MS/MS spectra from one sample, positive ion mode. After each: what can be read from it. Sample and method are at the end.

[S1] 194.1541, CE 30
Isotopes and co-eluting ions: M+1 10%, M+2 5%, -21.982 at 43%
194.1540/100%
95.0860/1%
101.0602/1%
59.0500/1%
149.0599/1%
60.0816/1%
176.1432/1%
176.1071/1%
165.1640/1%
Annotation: Ion formula C12H20NO+; adduct and structure open. Elutes at 1880 s.
Fragment ions: 194.1540 precursor; 176.1432 C12H18N+ (H2O lost); 95.0860 C7H11+ (C5H9NO lost); 60.0816 C3H10N+; 59.0500 C3H7O+

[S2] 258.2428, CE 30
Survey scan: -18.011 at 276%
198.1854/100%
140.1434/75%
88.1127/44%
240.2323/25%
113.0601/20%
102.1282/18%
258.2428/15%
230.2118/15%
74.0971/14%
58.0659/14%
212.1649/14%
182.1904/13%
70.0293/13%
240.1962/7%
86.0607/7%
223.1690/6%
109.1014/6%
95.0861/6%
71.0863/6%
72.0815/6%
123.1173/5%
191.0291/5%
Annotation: Ion formula C15H32NO2+; adduct and structure open. Elutes at 1886 s.
Fragment ions: 258.2428 precursor; 240.2323 C15H30NO+ (H2O lost); 230.2118 C13H28NO2+ (C2H4 lost); 198.1854 C12H24NO+ (C3H8O lost); 182.1904 C12H24N+ (C3H8O2 lost); 140.1434 C9H18N+; 123.1173 C9H15+; 113.0601 C6H9O2+; 109.1014 C8H13+; 102.1282 C6H16N+; 95.0861 C7H11+; 88.1127 C5H14N+; 86.0607 C4H8NO+; 74.0971 C4H12N+; 72.0815 C4H10N+; 71.0863 C5H11+; 70.0293 C3H4NO+; 58.0659 C3H8N+
Possible structures for C15H31NO2 [M+H]+ (probability): 32% 3-hydroxydecanoyl amylamine, CCCCCCCC(O)CC(=O)NCCCCC; 5% CC(C)CCNC(=O)CCCCCCCCCO; 3% CCCCCCNC(=O)CC(O)CCCCCC (in silico); 60% not listed

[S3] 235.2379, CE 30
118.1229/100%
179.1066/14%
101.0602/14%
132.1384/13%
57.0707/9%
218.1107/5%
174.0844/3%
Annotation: Ion formula C12H31N2O2+; adduct and structure open. Elutes at 1863 s.
Fragment ions: 132.1384 C7H18NO+; 118.1229 C6H16NO+; 101.0602 C5H9O2+; 57.0707 C4H9+

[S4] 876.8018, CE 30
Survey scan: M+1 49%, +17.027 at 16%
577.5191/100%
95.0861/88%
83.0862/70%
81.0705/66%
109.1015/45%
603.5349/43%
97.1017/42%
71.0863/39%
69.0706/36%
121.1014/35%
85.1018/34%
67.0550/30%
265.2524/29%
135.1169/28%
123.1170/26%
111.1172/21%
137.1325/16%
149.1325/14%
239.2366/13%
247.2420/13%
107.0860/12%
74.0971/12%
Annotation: Ion formula C55H106NO6+; adduct and structure open. Elutes at 1845 s.
Fragment ions: 603.5349 C39H71O4+; 577.5191 C37H69O4+; 265.2524 C18H33O+; 247.2420 C18H31+; 239.2366 C16H31O+; 149.1325 C11H17+; 137.1325 C10H17+; 135.1169 C10H15+; 123.1170 C9H15+; 121.1014 C9H13+; 111.1172 C8H15+; 109.1015 C8H13+; 107.0860 C8H11+; 97.1017 C7H13+; 95.0861 C7H11+; 85.1018 C6H13+; 83.0862 C6H11+; 81.0705 C6H9+; 71.0863 C5H11+; 69.0706 C5H9+; 67.0550 C5H7+

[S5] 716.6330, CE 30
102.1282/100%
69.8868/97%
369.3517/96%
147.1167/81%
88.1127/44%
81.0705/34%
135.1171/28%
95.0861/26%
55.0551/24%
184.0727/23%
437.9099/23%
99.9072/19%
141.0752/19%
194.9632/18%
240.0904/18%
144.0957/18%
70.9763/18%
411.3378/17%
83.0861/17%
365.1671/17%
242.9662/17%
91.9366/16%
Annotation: No confident match or formula. Elutes at 1863 s.

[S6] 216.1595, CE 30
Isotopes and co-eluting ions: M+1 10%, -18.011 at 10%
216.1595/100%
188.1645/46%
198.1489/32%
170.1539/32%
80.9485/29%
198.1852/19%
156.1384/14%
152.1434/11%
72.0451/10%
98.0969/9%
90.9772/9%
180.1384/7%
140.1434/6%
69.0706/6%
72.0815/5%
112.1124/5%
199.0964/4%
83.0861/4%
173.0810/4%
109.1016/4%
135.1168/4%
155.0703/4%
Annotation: Likely formula C11H21NO3 ([M+H]+, ion C11H22NO3+). Elutes at 1863 s.
Fragment ions: 216.1595 precursor; 198.1489 C11H20NO2+ (H2O lost); 188.1645 C10H22NO2+ (CO lost); 180.1384 C11H18NO+ (2 H2O lost); 170.1539 C10H20NO+ (CH2O2 lost); 156.1384 C9H18NO+ (C2H4O2 lost); 152.1434 C10H18N+ (CH2O2 + H2O lost); 140.1434 C9H18N+ (C2H4O3 lost); 135.1168 C10H15+ (CH7NO3 lost); 112.1124 C7H14N+; 109.1016 C8H13+; 98.0969 C6H12N+; 83.0861 C6H11+; 72.0815 C4H10N+; 72.0451 C3H6NO+; 69.0706 C5H9+

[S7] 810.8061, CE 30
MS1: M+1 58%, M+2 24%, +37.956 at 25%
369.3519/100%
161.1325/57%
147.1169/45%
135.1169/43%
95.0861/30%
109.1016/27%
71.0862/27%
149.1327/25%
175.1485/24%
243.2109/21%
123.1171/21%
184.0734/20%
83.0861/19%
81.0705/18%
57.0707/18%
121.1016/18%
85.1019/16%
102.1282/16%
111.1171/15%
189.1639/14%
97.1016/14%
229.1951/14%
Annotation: Likely formula C55H100O2 ([M+NH4]+, ion C55H104NO2+). Elutes at 1890 s.
Fragment ions: 369.3519 C27H45+; 243.2109 C18H27+; 229.1951 C17H25+; 189.1639 C14H21+; 175.1485 C13H19+; 161.1325 C12H17+; 149.1327 C11H17+; 147.1169 C11H15+; 135.1169 C10H15+; 123.1171 C9H15+; 121.1016 C9H13+; 111.1171 C8H15+; 109.1016 C8H13+; 97.1016 C7H13+; 95.0861 C7H11+; 85.1019 C6H13+; 83.0861 C6H11+; 81.0705 C6H9+; 71.0862 C5H11+; 57.0707 C4H9+
Possible structures for C55H100O2 [M+NH4]+ (probability): 34% CCCCCCCCCCCCCCCCCCCCCCCCCCCC(=O)OC1CCC2(C)C(=CCC3C2CCC2(C)C(C(C)CCCC(C)C)CCC32)C1; 8% CCCCCCCCCCCCCCCCCCCCCCCCCC(=O)OC1CCC2(C)C(=CCC3C2CCC2(C)C(C(C)CCC(CC)C(C)C)CCC32)C1; 58% not listed

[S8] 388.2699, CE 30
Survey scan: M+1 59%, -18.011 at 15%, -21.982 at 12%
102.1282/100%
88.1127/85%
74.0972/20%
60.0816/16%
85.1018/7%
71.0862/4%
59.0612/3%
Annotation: Not annotated. Elutes at 1896 s.

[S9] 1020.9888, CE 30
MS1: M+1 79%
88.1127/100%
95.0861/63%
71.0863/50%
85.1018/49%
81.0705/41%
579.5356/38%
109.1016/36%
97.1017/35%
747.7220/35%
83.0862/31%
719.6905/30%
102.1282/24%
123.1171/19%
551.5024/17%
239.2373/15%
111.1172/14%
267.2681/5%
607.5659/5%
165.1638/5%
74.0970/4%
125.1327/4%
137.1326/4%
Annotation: Ion formula C65H130NO6+; adduct and structure open. Elutes at 1855 s.
Fragment ions: 747.7220 C49H95O4+; 719.6905 C47H91O4+; 607.5659 C39H75O4+; 579.5356 C37H71O4+; 267.2681 C18H35O+; 239.2373 C16H31O+; 165.1638 C12H21+; 123.1171 C9H15+; 111.1172 C8H15+; 109.1016 C8H13+; 97.1017 C7H13+; 95.0861 C7H11+; 85.1018 C6H13+; 83.0862 C6H11+; 81.0705 C6H9+; 71.0863 C5H11+

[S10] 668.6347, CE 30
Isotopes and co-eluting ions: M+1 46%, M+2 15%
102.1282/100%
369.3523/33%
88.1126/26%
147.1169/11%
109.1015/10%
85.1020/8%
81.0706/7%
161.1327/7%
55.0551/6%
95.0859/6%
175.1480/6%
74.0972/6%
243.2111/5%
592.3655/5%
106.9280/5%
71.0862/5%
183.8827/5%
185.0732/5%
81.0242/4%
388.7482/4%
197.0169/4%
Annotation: Ion formula C45H82NO2+; adduct and structure open. Likely class: Steroids and steroid derivatives. Elutes at 1875 s.
Fragment ions: 369.3523 C27H45+; 243.2111 C18H27+; 175.1480 C13H19+; 161.1327 C12H17+; 147.1169 C11H15+; 109.1015 C8H13+; 95.0859 C7H11+; 85.1020 C6H13+; 81.0706 C6H9+; 71.0862 C5H11+; 55.0551 C4H7+

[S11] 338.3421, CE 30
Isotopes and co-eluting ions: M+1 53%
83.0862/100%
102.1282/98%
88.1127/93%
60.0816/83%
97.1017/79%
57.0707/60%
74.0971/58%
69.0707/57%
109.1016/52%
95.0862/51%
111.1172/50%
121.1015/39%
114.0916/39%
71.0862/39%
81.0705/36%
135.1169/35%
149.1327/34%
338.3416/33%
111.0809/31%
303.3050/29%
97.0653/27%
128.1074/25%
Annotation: Likely formula C22H43NO ([M+H]+, ion C22H44NO+). Elutes at 1848 s.
Fragment ions: 338.3416 precursor; 303.3050 C22H39+ (H2O + NH3 lost); 149.1327 C11H17+; 135.1169 C10H15+; 128.1074 C7H14NO+; 121.1015 C9H13+; 114.0916 C6H12NO+; 111.1172 C8H15+; 111.0809 C7H11O+; 109.1016 C8H13+; 102.1282 C6H16N+; 97.1017 C7H13+; 97.0653 C6H9O+; 95.0862 C7H11+; 88.1127 C5H14N+; 83.0862 C6H11+; 81.0705 C6H9+; 74.0971 C4H12N+; 71.0862 C5H11+; 69.0707 C5H9+; 60.0816 C3H10N+; 57.0707 C4H9+

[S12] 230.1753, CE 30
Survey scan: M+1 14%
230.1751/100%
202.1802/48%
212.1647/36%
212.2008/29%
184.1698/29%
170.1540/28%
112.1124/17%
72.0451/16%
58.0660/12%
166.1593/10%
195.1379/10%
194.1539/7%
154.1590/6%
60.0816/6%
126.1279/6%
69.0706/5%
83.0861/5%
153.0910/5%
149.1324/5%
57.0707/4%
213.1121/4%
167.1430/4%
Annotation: Ion formula C12H24NO3+; adduct and structure open. Elutes at 1883 s.
Fragment ions: 230.1751 precursor; 212.1647 C12H22NO2+ (H2O lost); 202.1802 C11H24NO2+ (CO lost); 195.1379 C12H19O2+ (H2O + NH3 lost); 194.1539 C12H20NO+ (2 H2O lost); 184.1698 C11H22NO+ (CH2O2 lost); 170.1540 C10H20NO+ (C2H4O2 lost); 167.1430 C11H19O+ (CH5NO2 lost); 166.1593 C11H20N+ (CH2O2 + H2O lost); 154.1590 C10H20N+ (C2H4O3 lost); 153.0910 C9H13O2+ (C3H11NO lost); 149.1324 C11H17+ (CH7NO3 lost); 126.1279 C8H16N+; 112.1124 C7H14N+; 83.0861 C6H11+; 72.0451 C3H6NO+; 69.0706 C5H9+; 60.0816 C3H10N+; 58.0660 C3H8N+; 57.0707 C4H9+

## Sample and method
Species: Homo sapiens
Acquired on: Thermo Q Exactive Orbitrap
Strain: MiaPaCa-2
Extract: methanol/MTBE/water lipid extraction (upper MTBE phase)
Material: pancreatic cancer cells
Sample: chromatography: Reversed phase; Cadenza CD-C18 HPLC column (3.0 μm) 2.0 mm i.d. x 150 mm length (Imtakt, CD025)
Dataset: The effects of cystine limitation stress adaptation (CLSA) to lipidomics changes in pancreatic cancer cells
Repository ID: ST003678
